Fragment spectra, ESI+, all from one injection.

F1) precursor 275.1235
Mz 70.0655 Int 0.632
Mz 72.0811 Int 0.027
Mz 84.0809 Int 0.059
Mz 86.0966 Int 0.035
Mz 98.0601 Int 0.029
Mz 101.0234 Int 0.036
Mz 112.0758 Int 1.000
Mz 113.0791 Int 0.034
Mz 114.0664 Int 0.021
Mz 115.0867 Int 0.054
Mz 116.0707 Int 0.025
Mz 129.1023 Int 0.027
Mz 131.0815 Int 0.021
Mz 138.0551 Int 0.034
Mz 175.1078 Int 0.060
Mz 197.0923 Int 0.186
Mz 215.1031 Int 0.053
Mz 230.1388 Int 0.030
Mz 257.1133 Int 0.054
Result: Level 3: related to the [M+H]+ ion of 2,5-Bis(acetylamino)pentanoic acid, CC(=O)NCCCC(NC(C)=O)C(=O)O, with +C2H2O2 (+58.0055 Da). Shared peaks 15, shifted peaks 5. Formula C11H18N2O6, [M+H]+. The scaffold is a hypothesis. RT = 0.4 min

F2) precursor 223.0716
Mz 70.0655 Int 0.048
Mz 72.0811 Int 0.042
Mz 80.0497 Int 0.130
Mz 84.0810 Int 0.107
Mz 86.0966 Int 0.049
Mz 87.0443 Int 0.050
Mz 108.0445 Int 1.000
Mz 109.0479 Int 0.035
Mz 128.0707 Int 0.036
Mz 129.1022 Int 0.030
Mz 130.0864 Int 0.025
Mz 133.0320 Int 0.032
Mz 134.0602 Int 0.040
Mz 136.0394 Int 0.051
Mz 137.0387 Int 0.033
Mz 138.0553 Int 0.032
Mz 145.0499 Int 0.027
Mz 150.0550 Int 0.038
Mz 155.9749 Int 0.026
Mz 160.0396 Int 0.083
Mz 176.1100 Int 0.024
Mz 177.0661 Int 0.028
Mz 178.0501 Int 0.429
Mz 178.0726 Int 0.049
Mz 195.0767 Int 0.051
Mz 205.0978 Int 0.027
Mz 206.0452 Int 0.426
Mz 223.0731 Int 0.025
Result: Ion C10H11N2O4+, likely [M+H]+ of C10H10N2O4; structure open. RT = 0.4 min

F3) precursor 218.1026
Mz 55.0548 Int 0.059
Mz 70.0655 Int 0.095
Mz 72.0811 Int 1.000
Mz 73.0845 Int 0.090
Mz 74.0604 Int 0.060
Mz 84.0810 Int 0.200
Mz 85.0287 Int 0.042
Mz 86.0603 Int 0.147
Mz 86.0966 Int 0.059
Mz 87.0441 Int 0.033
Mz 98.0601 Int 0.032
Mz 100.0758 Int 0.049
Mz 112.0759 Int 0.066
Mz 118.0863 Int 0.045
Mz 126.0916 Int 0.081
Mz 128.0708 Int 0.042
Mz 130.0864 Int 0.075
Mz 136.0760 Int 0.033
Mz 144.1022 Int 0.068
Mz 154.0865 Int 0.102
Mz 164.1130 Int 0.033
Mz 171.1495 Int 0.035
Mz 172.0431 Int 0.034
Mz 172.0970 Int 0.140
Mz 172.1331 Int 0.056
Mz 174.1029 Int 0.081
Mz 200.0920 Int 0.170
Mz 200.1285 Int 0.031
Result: Ion C9H16NO5+, likely [M+H]+ of C9H15NO5; structure open. Likely class: Carboxylic acids and derivatives. RT = 0.4 min.
Chance of each structure for C9H15NO5 [M+H]+: 2-(3-carboxypropanoylamino)-3-methylbutanoic acid, CC(C)C(NC(=O)CCC(=O)O)C(=O)O 0.16; 2-(2-carboxypropanoylamino)-3-methylbutanoic acid, CC(C(=O)O)C(=O)NC(C(=O)O)C(C)C 0.08; not listed 0.76

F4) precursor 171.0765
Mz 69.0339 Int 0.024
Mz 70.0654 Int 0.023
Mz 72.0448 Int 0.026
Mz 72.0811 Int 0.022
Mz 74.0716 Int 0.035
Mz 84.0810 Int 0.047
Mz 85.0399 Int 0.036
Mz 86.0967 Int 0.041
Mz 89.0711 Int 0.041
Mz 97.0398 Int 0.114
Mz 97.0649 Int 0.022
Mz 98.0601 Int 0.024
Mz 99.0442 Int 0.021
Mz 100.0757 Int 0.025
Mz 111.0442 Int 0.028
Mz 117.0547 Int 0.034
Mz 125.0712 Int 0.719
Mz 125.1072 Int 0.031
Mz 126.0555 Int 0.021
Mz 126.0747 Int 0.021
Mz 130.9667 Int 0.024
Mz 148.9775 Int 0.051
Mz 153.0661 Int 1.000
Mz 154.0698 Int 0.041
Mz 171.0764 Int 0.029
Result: Ion formula C7H11N2O3+; adduct and structure open. RT = 0.5 min

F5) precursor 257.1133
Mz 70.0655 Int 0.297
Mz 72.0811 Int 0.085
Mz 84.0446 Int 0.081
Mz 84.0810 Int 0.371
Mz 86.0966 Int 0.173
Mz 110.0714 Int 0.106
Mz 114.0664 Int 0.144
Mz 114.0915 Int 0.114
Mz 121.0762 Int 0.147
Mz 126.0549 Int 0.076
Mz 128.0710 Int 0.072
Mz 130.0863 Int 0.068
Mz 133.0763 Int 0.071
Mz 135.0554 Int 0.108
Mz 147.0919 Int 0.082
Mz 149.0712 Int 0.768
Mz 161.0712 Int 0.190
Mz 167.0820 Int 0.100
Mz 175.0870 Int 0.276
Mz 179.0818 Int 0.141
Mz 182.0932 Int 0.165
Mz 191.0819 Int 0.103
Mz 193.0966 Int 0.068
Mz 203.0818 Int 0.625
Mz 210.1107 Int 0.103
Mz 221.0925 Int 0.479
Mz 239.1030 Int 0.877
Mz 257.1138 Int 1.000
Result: Ion C11H17N2O5+, likely [M+H]+ of C11H16N2O5; structure open. RT = 0.5 min

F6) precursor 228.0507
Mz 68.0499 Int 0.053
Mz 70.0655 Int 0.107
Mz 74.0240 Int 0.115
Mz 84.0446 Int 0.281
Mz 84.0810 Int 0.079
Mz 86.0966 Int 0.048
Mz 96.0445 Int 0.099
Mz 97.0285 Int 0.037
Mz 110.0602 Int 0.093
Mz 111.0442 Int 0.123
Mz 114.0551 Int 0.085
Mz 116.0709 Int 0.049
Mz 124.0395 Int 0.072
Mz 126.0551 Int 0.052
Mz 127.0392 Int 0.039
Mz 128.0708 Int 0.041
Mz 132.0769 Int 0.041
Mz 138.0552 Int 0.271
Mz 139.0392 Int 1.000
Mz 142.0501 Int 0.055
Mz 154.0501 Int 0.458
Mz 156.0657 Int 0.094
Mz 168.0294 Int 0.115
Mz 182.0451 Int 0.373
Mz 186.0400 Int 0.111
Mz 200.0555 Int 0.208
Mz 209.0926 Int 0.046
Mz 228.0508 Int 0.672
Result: Tentative composition C9H10NO6+. RT = 0.5 min

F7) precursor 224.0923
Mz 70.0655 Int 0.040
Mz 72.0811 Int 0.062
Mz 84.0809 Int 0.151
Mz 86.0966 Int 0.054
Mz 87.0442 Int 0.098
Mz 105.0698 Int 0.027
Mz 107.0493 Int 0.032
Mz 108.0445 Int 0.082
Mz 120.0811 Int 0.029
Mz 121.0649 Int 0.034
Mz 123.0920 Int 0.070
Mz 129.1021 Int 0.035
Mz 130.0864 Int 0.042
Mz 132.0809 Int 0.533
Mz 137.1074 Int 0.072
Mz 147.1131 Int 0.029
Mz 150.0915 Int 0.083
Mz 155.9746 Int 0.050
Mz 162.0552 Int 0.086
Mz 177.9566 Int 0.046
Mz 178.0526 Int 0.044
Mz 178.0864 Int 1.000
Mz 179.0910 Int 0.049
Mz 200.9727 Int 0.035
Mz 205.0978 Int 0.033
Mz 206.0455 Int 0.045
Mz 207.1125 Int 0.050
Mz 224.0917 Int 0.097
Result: Ion C11H14NO4+, likely [M+H]+ of C11H13NO4; structure open. Likely class: Carboxylic acids and derivatives. RT = 0.5 min

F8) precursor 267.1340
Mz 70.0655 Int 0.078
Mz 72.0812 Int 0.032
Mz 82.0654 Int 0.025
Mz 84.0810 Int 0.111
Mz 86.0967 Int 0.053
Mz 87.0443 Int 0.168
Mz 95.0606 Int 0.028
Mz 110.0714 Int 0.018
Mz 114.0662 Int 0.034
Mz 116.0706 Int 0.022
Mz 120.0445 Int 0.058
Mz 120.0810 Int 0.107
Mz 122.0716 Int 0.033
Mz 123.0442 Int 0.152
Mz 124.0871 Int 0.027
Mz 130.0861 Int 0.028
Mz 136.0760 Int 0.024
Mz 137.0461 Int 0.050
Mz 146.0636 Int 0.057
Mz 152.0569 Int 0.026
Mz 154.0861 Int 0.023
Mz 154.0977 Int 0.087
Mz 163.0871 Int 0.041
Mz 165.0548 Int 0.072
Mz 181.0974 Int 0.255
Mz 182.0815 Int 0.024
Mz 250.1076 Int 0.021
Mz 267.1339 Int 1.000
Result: Ion C13H19N2O4+, likely [M+H]+ of C13H18N2O4; structure open. RT = 0.5 min.
Chance of each structure for C13H18N2O4 [M+H]+: 2-(4-aminobutanoylamino)-3-(4-hydroxyphenyl)propanoic acid, NCCCC(=O)NC(Cc1ccc(O)cc1)C(=O)O 0.35; CC(CC(N)=O)NC(Cc1ccc(O)cc1)C(=O)O 0.04; not listed 0.61

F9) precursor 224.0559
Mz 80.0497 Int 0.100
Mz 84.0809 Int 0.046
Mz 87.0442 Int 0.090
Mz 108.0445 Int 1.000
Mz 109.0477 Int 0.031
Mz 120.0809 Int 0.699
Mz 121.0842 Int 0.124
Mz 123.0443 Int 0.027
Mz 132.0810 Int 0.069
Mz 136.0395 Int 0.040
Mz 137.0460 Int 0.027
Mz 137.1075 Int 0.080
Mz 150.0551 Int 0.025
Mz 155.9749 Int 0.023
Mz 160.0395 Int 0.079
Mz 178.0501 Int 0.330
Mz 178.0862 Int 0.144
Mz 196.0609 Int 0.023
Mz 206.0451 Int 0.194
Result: Ion C10H10NO5+, likely [M+H]+ of C10H9NO5; structure open. RT = 0.6 min.
Chance of each structure for C10H9NO5 [M+H]+: O=Cc1ccc2n1C(CC(=O)O)C(=O)OC2 (in silico) 0.09; O=C1C=CC(=NC(CC(=O)O)C(=O)O)C=C1 (in silico) 0.04; not listed 0.87

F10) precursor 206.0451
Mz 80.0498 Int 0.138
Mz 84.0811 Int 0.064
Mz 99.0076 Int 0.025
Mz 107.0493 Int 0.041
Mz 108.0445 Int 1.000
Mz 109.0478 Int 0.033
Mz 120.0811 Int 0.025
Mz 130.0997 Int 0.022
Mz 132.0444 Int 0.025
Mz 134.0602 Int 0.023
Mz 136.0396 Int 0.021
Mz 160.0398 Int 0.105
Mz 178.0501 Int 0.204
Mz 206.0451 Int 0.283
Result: Ion formula C10H8NO4+; adduct and structure open. RT = 0.6 min

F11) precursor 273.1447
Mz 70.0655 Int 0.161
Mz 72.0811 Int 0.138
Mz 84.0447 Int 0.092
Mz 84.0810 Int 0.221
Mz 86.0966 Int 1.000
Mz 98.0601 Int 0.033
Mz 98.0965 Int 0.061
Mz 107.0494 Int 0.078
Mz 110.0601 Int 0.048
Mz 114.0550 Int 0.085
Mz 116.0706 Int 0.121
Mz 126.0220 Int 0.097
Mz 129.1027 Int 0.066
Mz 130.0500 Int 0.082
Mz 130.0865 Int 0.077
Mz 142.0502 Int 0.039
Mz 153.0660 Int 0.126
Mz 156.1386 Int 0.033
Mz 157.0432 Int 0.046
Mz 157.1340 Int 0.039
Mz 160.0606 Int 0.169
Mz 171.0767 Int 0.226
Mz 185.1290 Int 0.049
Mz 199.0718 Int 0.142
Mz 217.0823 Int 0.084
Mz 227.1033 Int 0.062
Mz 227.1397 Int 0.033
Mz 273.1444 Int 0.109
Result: Ion C12H21N2O5+, likely [M+H]+ of C12H20N2O5; structure open. Likely class: Carboxylic acids and derivatives. RT = 0.6 min

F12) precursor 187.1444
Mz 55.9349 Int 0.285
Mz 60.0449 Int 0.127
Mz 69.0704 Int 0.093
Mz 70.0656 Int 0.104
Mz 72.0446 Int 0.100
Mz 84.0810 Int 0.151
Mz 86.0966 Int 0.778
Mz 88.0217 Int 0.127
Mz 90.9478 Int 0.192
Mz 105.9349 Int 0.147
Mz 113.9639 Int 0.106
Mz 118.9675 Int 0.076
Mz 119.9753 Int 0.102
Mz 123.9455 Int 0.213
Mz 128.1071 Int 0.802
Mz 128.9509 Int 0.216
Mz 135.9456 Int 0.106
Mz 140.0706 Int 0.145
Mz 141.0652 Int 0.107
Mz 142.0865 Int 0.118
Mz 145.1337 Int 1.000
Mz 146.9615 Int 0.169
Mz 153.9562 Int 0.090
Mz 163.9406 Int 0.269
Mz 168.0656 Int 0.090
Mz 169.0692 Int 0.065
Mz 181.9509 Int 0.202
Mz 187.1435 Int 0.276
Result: Ion formula C9H19N2O2+; adduct and structure open. Likely class: Carboxylic acids and derivatives. Possibly formed in the source. RT = 0.7 min

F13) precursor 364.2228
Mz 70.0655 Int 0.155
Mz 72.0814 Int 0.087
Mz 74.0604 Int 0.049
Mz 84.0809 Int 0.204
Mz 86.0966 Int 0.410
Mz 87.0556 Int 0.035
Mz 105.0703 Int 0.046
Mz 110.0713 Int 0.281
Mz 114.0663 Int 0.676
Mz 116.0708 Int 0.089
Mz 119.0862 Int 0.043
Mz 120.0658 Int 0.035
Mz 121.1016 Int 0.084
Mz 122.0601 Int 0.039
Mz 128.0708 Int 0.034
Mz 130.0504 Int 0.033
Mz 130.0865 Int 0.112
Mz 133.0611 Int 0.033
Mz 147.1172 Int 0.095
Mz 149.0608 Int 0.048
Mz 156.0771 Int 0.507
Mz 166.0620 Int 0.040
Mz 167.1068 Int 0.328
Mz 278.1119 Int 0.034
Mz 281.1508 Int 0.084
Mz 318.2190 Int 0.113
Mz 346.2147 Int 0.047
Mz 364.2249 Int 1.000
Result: Formula C19H29N3O4 ([M+H]+), rings plus double bonds: 7. No structure assigned. RT = 0.7 min

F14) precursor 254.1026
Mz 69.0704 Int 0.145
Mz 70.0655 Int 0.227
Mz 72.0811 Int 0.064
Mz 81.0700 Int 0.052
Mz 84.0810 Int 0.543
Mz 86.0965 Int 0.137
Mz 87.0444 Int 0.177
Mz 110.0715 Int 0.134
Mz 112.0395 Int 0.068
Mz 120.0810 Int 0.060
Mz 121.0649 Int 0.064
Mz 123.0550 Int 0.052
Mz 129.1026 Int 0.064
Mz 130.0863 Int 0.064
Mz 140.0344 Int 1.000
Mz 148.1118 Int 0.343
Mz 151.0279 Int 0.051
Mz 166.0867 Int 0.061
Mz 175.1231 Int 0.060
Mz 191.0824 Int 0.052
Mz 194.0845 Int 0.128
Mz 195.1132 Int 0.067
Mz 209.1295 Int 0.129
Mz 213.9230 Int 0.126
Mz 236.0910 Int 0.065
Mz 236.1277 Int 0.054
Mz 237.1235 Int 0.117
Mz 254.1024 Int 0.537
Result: Ion C12H16NO5+, likely [M+H]+ of C12H15NO5; structure open. RT = 0.7 min

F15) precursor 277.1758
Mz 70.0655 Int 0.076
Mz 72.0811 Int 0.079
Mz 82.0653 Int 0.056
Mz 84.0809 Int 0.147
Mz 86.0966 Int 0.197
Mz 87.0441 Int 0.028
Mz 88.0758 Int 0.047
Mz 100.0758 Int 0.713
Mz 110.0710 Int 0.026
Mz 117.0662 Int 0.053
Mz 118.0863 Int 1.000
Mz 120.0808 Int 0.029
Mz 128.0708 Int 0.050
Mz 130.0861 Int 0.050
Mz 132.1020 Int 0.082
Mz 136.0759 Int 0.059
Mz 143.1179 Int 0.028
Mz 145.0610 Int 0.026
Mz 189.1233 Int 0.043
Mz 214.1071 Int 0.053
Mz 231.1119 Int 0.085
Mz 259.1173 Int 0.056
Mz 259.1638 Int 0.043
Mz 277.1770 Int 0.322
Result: Ion C12H25N2O5+, likely [M+H]+ of C12H24N2O5; structure open. Likely class: Carboxylic acids and derivatives. RT = 0.7 min

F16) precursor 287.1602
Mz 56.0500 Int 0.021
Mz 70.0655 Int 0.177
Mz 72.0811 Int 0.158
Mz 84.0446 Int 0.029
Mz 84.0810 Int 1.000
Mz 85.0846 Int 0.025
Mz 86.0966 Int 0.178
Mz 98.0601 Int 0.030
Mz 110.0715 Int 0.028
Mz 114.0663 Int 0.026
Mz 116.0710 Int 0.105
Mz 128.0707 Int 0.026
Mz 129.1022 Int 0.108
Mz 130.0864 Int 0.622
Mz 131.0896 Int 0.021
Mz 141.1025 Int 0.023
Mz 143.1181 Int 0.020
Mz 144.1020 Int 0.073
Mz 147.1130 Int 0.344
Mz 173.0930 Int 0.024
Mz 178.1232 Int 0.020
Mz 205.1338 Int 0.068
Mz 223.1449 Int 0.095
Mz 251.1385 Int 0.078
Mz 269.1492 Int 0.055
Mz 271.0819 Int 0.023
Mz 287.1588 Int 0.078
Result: Ion C13H23N2O5+, likely [M+H]+ of C13H22N2O5; structure open. Likely class: Carboxylic acids and derivatives. RT = 0.7 min

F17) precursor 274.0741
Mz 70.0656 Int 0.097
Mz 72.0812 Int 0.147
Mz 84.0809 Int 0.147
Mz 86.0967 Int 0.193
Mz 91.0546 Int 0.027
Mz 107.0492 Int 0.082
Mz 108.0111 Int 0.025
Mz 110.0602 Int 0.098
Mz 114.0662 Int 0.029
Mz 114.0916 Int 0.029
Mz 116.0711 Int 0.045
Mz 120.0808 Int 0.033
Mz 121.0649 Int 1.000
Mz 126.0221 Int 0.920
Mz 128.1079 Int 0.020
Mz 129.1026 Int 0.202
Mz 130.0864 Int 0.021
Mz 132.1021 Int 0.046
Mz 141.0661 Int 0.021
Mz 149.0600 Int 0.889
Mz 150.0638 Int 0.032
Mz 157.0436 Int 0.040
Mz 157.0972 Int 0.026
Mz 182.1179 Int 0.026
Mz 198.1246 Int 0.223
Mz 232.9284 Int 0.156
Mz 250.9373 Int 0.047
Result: Ion C11H16NO5S+, likely [M+H]+ of C11H15NO5S; structure open. Likely class: Fatty Acyls. RT = 0.8 min.
Chance of each structure for C11H15NO5S [M+H]+: O=C(CCc1cccc(O)c1)NCCS(=O)(=O)O (in silico) 0.19; not listed 0.81

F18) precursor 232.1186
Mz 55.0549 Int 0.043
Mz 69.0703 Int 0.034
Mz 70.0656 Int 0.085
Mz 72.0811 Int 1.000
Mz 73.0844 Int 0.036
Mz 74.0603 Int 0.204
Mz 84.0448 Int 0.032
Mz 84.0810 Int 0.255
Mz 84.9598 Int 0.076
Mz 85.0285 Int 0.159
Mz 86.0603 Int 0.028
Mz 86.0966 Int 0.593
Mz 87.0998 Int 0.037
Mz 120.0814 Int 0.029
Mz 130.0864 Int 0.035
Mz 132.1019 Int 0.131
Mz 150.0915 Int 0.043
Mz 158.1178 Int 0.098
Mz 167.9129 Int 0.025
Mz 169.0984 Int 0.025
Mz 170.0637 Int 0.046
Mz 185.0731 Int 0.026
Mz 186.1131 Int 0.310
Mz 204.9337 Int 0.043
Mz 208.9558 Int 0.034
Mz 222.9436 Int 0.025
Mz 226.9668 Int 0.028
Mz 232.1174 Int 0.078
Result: Ion C10H18NO5+, likely [M+H]+ of C10H17NO5; structure open. Likely class: Carboxylic acids and derivatives. RT = 0.9 min

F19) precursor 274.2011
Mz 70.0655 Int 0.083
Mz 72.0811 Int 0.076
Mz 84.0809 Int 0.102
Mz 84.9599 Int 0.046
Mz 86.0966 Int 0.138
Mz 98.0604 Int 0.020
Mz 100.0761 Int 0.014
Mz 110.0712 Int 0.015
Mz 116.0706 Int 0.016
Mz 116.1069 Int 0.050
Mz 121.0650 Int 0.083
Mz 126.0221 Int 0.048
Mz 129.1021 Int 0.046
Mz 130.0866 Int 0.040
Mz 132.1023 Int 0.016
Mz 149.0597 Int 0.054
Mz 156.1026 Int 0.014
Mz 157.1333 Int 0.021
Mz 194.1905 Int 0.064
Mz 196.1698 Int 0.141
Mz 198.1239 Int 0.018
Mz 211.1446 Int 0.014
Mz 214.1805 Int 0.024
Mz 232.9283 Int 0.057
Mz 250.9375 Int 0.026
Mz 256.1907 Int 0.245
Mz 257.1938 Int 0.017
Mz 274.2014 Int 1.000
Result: Ion C14H28NO4+, likely [M+H]+ of C14H27NO4; structure open. RT = 1.1 min.
Chance of each structure for C14H27NO4 [M+H]+: CC1NC(CCCCCC(O)CC(=O)O)CCC1O (in silico) 0.15; CCCC(O)CC1CCCC(CC(O)CC(=O)O)N1 (in silico) 0.04; not listed 0.81

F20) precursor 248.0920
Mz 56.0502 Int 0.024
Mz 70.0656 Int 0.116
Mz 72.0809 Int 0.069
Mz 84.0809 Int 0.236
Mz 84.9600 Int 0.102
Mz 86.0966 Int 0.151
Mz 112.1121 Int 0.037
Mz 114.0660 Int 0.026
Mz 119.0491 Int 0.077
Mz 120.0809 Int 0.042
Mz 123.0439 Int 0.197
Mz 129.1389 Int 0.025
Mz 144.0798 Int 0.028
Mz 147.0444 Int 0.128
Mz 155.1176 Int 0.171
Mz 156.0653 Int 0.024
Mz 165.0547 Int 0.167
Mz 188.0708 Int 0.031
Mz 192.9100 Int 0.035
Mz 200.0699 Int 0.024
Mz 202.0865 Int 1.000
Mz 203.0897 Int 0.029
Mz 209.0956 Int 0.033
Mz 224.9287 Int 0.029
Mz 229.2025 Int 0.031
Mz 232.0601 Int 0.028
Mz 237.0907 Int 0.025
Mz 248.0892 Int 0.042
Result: Ion C13H14NO4+, likely [M+H]+ of C13H13NO4; structure open. RT = 1.2 min.
Chance of each structure for C13H13NO4 [M+H]+: 2-(but-2-ynoylamino)-3-(4-hydroxyphenyl)propanoic acid, CC#CC(=O)NC(Cc1ccc(O)cc1)C(=O)O 0.40; not listed 0.60

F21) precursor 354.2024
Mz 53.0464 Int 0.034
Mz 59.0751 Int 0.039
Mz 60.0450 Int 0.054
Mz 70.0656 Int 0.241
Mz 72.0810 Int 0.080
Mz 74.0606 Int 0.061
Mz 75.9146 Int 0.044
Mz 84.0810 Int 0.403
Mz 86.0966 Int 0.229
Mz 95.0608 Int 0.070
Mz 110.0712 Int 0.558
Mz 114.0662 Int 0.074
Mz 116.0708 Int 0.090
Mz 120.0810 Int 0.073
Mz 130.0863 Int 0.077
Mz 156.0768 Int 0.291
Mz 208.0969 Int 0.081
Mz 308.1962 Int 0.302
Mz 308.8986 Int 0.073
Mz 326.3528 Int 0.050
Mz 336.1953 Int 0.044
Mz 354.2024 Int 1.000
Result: Ion C17H28N3O5+, likely [M+H]+ of C17H27N3O5; structure open. RT = 1.2 min

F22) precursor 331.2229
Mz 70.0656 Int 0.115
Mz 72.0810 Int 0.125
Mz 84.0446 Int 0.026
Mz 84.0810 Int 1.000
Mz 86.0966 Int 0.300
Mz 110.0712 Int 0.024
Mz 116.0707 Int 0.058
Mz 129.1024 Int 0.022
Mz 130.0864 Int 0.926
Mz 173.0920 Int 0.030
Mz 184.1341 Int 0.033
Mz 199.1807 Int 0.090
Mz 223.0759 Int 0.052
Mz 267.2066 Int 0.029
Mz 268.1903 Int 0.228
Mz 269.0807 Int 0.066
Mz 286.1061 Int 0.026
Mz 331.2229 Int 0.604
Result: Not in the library, but it fragments like Lys-C8:0 (CCCCCCCC(=O)NC(CCCCN)C(=O)O) offset by +58.0055 = +C2H2O2. 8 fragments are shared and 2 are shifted. Ion C16H31N2O5+, neutral C16H30N2O5. The formula is firmer than the structure. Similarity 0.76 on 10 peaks. RT = 1.2 min
